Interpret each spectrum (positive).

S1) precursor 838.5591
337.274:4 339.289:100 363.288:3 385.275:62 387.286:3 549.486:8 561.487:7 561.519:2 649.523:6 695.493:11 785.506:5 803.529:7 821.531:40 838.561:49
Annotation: Best ion formula, uncertain: C46H81NO10P+. It comes off at 5.1 min.

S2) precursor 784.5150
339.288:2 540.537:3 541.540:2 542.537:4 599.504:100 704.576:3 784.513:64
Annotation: PS 36:4, C42H74NO10P, [M+H]+; phosphatidylserine by its class-specific fragments. It comes off at 5.2 min.

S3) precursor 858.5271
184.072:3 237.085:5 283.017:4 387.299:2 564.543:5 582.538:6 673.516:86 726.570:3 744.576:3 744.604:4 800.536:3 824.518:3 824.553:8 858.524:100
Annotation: PS 42:9, C48H76NO10P, [M+H]+; phosphatidylserine by its class-specific fragments. It comes off at 5.1 min.

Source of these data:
Species: Mus musculus
Treatment: control diet
Strain: BKS (C57BLKS/J)
Time: 36 weeks of age
Method: QTOF positive mode
Material: sciatic nerve
Genotype: wild type
Project: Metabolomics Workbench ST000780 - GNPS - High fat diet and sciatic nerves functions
